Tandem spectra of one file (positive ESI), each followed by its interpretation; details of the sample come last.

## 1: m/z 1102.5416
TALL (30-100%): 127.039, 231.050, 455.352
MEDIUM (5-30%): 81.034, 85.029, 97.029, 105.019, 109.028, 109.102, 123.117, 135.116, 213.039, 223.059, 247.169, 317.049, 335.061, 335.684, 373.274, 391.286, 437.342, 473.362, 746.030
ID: Likely formula C53H80O23 ([M+NH4]+, ion C53H84NO23+). Likely class: Prenol lipids. Eluted at 7.1 min.

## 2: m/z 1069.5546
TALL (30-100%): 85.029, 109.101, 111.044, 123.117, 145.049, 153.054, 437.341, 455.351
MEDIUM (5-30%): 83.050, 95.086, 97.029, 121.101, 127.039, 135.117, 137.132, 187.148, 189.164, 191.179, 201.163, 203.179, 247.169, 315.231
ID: Composition C54H85O21+; not identified further. Another ion of the same compound would help confirm this. Eluted at 7.2 min.

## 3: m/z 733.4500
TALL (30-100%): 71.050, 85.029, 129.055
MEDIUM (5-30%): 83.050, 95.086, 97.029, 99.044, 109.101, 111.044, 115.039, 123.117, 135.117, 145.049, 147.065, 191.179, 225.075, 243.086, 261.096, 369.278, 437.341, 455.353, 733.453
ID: Composition C41H65O11+; not identified further. Likely class: Prenol lipids. Eluted at 7.2 min.

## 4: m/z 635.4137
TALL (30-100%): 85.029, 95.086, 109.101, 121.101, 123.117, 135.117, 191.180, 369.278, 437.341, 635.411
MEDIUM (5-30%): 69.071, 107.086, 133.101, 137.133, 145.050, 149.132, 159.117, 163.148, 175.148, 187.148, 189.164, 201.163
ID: Likely formula C36H58O9 ([M+H]+, ion C36H59O9+). Eluted at 7.2 min.

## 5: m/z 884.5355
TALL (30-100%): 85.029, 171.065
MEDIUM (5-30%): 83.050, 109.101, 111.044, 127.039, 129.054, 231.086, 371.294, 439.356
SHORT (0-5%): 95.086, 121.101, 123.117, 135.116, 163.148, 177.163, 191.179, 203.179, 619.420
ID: Likely formula C46H74O15 ([M+NH4]+, ion C46H78NO15+). Eluted at 7.2 min.

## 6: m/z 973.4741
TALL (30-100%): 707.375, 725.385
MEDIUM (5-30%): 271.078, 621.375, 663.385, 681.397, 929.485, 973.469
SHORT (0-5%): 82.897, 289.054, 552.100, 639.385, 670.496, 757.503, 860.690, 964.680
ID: Unknown. Eluted at 7.3 min.

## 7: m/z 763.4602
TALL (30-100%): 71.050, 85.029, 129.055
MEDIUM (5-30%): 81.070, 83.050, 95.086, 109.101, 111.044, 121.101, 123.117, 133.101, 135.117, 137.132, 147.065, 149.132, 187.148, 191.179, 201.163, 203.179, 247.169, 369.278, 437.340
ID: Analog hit: Pulchinenoside A | C=C(C)C1CCC2(C(=O)O)CCC3(C)C(CCC4C5(C)CCC(OC6OCC(O)C(O)C6OC6OC(C)C(O)C(O)C6O)C(C)(CO)C5CCC43C)C12 | [M+H]+ | delta +12.0000 | +C. 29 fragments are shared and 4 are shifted. Formula C42H66O12, [M+H]+. Treat the relationship as a lead only. Eluted at 7.3 min.

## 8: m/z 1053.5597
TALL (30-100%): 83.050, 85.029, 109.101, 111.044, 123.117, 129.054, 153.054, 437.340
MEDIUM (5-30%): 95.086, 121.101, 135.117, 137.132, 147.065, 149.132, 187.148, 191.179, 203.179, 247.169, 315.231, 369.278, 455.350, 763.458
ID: Composition C54H85O20+; not identified further. Eluted at 7.4 min.

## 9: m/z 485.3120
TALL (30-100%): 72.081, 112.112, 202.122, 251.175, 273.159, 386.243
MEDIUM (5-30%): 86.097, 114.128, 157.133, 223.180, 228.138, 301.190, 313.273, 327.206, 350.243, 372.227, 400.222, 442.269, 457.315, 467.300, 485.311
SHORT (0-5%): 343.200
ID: Likely formula C27H40N4O4 ([M+H]+, ion C27H41N4O4+). Eluted at 7.4 min.

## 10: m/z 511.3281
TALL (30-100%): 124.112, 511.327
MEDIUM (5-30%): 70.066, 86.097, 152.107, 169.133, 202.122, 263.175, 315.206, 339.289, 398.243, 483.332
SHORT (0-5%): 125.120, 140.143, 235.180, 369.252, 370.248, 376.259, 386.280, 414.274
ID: Likely formula C29H42N4O4 ([M+H]+, ion C29H43N4O4+). Eluted at 7.5 min.

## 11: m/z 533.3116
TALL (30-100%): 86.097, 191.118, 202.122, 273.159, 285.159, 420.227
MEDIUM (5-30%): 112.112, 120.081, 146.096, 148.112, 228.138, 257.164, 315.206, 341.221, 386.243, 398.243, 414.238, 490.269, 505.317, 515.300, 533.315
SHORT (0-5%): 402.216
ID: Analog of cyFLLY-dc (CC(C)CC1NC(=O)C(NC(=O)C(N)Cc2ccccc2)C(C(C)C)Oc2ccc(cc2)C=CNC1=O); mass difference +26.0157, +C2H2. (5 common, 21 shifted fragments) That gives C31H40N4O4 ([M+H]+). Probably C2H2 more (two carbons and a double bond); the site is not known. The scaffold is a hypothesis. Eluted at 7.8 min.

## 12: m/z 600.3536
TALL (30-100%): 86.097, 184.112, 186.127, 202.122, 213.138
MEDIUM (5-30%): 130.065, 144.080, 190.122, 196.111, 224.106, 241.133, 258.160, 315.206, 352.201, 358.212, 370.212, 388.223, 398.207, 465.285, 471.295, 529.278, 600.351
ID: Likely formula C35H45N5O4 ([M+H]+, ion C35H46N5O4+). Eluted at 7.8 min.

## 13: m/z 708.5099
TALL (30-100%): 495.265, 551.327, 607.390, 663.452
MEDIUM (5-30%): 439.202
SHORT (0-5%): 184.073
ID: No annotation. Eluted at 7.8 min.

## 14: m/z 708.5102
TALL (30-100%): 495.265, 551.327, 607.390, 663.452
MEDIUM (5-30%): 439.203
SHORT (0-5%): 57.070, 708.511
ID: Not annotated. Eluted at 7.8 min.

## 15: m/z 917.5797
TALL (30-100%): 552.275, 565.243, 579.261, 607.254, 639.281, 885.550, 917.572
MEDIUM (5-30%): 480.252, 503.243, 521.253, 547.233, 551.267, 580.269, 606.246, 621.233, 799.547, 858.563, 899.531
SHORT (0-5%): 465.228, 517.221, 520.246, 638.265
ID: No confident match or formula. Eluted at 8.0 min.

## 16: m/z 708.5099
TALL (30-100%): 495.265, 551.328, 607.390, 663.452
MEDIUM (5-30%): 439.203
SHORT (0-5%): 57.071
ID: Unassigned. Eluted at 8.1 min.

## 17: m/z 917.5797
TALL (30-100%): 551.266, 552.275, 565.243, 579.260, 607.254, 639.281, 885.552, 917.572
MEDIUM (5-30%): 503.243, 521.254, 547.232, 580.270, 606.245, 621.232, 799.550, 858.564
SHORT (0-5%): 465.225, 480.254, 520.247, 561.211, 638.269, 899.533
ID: No annotation. Eluted at 8.1 min.

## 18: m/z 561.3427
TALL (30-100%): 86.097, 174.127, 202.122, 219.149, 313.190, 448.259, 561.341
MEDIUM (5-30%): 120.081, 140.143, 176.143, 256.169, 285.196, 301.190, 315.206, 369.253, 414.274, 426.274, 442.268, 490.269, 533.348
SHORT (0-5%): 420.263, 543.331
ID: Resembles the [M+H]+ spectrum of cyFLLY-dc (CC(C)CC1NC(=O)C(NC(=O)C(N)Cc2ccccc2)C(C(C)C)Oc2ccc(cc2)C=CNC1=O, m/z 507.2966); the precursor differs by +C4H6. 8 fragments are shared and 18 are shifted. Ion C33H45N4O4+, neutral C33H44N4O4. Treat the relationship as a lead only. Eluted at 8.1 min.

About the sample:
Sample origin: Ceanothus americanus
Mass spectrometer: Orbitrap Fusion
Run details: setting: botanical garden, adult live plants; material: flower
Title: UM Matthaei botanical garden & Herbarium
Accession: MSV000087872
